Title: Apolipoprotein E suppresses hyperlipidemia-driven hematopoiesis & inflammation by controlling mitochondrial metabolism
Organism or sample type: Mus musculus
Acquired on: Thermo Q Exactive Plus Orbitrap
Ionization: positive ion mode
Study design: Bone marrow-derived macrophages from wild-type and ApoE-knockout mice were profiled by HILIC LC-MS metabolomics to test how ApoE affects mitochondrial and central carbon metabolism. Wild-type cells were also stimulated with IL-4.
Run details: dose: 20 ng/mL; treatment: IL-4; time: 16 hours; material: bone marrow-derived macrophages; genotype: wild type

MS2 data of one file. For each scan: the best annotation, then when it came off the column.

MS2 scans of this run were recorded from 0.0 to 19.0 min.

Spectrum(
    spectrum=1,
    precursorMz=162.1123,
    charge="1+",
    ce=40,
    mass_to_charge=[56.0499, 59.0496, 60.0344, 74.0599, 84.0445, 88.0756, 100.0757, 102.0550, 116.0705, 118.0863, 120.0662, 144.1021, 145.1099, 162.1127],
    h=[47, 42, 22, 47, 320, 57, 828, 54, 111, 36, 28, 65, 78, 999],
    assignment=["C3H6N+ (C4H10O3 lost)", "C3H7O+ (C4H9NO2 lost)", "", "C3H8NO+ (C4H8O2 lost)", "C4H6NO+ (C3H10O2 lost)", "C4H10NO+ (C3H6O2 lost)", "C5H10NO+ (C2H6O2 lost)", "C4H8NO2+ (C3H8O lost)", "C5H10NO2+ (C2H6O lost)", "C5H12NO2+ (C2H4O lost)", "", "C7H14NO2+ (H2O lost)", "", "C7H16NO3+ precursor"]
)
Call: The ion is C7H16NO3+. (p = 0.90). Retention 8.0 min.

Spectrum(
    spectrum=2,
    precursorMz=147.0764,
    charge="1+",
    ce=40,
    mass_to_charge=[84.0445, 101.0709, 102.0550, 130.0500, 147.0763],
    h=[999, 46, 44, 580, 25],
    assignment=["C4H6NO+ (CH5NO2 lost)", "C4H9N2O+ (CH2O2 lost)", "C4H8NO2+ (CH3NO lost)", "C5H8NO3+ (NH3 lost)", "C5H11N2O3+ precursor"]
)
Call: Level 2: Glutamine | C5H10N2O3 | [M+H]+ | N=C(O)CCC(N)C(=O)O. (Organic acids and derivatives / Carboxylic acids and derivatives). Retention 10.5 min.

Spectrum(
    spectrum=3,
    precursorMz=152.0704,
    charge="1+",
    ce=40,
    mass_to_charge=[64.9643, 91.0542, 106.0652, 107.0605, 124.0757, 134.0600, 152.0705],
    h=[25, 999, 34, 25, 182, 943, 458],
    assignment=["", "C7H7+ (CH3NO2 lost)", "", "", "C7H10NO+ (CO lost)", "C8H8NO+ (H2O lost)", "C8H10NO2+ precursor"]
)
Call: Ion C8H10NO2+, likely [M+H]+ of C8H9NO2; structure open. (p = 0.78). Retention 7.3 min.
Chance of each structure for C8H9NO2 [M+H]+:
  N-hydroxy-2-phenylacetamide, O=C(Cc1ccccc1)NO (0.12)
  Benzyl carbamate, NC(=O)OCc1ccccc1 (0.03)
  none of these (0.85)

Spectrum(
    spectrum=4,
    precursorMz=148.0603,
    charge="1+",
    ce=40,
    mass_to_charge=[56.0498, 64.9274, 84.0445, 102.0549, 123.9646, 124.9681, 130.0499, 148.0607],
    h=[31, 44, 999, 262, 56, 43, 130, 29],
    assignment=["C3H6N+ (C2H4O4 lost)", "", "C4H6NO+ (CH2O2 + H2O lost)", "C4H8NO2+ (CH2O2 lost)", "", "", "C5H8NO3+ (H2O lost)", "C5H10NO4+ precursor"]
)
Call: glutamic acid, C5H9NO4, [M+H]+, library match (level 2). SMILES NC(CCC(=O)O)C(=O)O. Belongs to Organic acids and derivatives > Carboxylic acids and derivatives. Retention 7.8 min.

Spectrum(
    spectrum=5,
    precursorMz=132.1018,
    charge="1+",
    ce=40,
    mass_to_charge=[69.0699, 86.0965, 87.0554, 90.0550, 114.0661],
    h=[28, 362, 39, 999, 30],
    assignment=["", "C5H12N+ (CH2O2 lost)", "", "C3H8NO2+ (C3H6 lost)", ""]
)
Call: Ion C6H14NO2+, likely [M+H]+ of C6H13NO2; structure open. Class: Carboxylic acids and derivatives. (p = 0.99). Retention 9.9 min.

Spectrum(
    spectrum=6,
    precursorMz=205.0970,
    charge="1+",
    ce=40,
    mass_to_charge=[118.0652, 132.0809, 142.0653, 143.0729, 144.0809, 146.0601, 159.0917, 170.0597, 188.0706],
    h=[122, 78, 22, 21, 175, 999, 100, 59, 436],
    assignment=["C8H8N+ (piece *c1c[nH]c2ccccc12)", "C9H10N+ (piece *Cc1c[nH]c2ccccc12)", "C10H8N+ (CH5NO2 lost)", "", "C10H10N+ (CH3NO2 lost)", "C9H8NO+ (C2H5NO lost)", "C10H11N2+ tryptophan immonium", "C11H8NO+ (H2O + NH3 lost)", "C11H10NO2+ (NH3 lost)"]
)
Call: Neutral formula C11H12N2O2 ([M+H]+); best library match Tryptophan, SMILES NC(Cc1c[nH]c2ccccc12)C(=O)O. Belongs to Indoles and derivatives. Retention 7.3 min.

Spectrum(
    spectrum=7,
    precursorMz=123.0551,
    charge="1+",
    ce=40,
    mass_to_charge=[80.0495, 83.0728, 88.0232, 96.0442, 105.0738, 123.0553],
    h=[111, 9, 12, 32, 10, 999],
    assignment=["C5H6N+ (HNCO lost)", "", "", "C5H6NO+ (HCN lost)", "", "C6H7N2O+ precursor"]
)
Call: Ion C6H7N2O+, likely [M+H]+ of C6H6N2O; structure open. (p = 0.92). Retention 6.5 min.
Chance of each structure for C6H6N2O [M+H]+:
  Nicotinamide, NC(=O)c1cccnc1 (0.30)
  Isonicotinamide, NC(=O)c1ccncc1 (0.30)
  none of these (0.40)

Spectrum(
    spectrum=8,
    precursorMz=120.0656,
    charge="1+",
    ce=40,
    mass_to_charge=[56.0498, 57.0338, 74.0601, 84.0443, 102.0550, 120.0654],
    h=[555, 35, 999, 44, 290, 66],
    assignment=["C3H6N+ (CH2O2 + H2O lost)", "", "C3H8NO+ (CH2O2 lost)", "C4H6NO+ (2 H2O lost)", "C4H8NO2+ (H2O lost)", "C4H10NO3+ precursor"]
)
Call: Ion C4H10NO3+, likely [M+H]+ of C4H9NO3; structure open. Class: Carboxylic acids and derivatives. (p = 1.00). Retention 10.0 min.

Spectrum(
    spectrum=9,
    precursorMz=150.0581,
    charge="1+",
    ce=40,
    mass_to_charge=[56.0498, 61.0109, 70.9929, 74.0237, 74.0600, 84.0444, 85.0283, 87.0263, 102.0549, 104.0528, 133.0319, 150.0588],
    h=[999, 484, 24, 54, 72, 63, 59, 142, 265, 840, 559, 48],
    assignment=["C3H6N+ (C2H6O2S lost)", "C2H5S+ (C3H7NO2 lost)", "", "C2H4NO2+ (C3H8S lost)", "C3H8NO+ (C2H4OS lost)", "C4H6NO+ (CH6OS lost)", "C4H5O2+ (CH7NS lost)", "C4H7S+ (CH5NO2 lost)", "C4H8NO2+ (CH4S lost)", "C4H10NS+ (CH2O2 lost)", "C5H9O2S+ (NH3 lost)", "C5H12NO2S+ precursor"]
)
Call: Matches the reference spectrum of Methionine. Formula C5H11NO2S, ion [M+H]+, structure S(C)CCC(N)C(=O)O. (Organic acids and derivatives > Carboxylic acids and derivatives). Retention 8.1 min.

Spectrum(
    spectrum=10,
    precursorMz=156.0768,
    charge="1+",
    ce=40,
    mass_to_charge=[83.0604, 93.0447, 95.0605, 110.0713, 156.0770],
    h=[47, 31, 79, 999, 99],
    assignment=["C4H7N2+ (piece *Cc1cnc[nH]1)", "C5H5N2+ (CH5NO2 lost)", "C5H7N2+ (CH3NO2 lost)", "C5H8N3+ histidine immonium", "C6H10N3O2+ precursor"]
)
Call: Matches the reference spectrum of histidine. Formula C6H9N3O2, ion [M+H]+, structure NC(Cc1cnc[nH]1)C(=O)O. Belongs to Organic acids and derivatives / Carboxylic acids and derivatives. Retention 10.7 min.

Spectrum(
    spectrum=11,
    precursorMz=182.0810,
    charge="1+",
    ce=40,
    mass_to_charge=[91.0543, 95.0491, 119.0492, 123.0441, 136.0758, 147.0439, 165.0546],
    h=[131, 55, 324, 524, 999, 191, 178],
    assignment=["C7H7+ (C2H5NO3 lost)", "C6H7O+ (C3H5NO2 lost)", "C8H7O+ (CH5NO2 lost)", "C7H7O2+ (C2H5NO lost)", "C8H10NO+ (CH2O2 lost)", "C9H7O2+ (H2O + NH3 lost)", "C9H9O3+ (NH3 lost)"]
)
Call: C9H11NO3, seen as [M+H]+. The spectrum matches Tyrosine, NC(Cc1ccc(O)cc1)C(=O)O (MSI level 2). Class: Organic acids and derivatives > Carboxylic acids and derivatives. Retention 8.4 min.

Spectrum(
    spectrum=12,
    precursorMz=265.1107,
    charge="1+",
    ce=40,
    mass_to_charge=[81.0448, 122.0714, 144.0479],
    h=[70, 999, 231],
    assignment=["C4H5N2+ (C8H12N2OS lost)", "C6H8N3+ (C6H9NOS lost)", "C6H10NOS+ (C6H7N3 lost)"]
)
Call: The ion is C12H17N4OS+. Class: Diazines. (p = 1.00). Retention 8.0 min.

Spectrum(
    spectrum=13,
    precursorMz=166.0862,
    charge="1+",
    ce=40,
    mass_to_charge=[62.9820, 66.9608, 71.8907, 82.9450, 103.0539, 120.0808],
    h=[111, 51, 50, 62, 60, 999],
    assignment=["", "", "", "", "C8H7+ (CH5NO2 lost)", "C8H10N+ (CH2O2 lost)"]
)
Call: Ion C9H12NO2+, likely [M+H]+ of C9H11NO2; structure open. (p = 0.96). Retention 10.0 min.
Chance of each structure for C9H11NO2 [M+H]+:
  Phenylalanine, NC(Cc1ccccc1)C(=O)O (0.30)
  Atrolactamide, CC(O)(C(N)=O)c1ccccc1 (0.05)
  none of these (0.65)

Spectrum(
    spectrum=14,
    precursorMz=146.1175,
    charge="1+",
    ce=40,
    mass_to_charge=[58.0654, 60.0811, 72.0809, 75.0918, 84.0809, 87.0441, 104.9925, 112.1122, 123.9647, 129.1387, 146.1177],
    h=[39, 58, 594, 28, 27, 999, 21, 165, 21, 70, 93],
    assignment=["", "C3H10N+ (C4H6O2 lost)", "C4H10N+ (C3H6O2 lost)", "", "", "C4H7O2+ (C3H9N lost)", "", "", "", "", "C7H16NO2+ precursor"]
)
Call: The ion is C7H16NO2+. (p = 1.00). Retention 6.4 min.
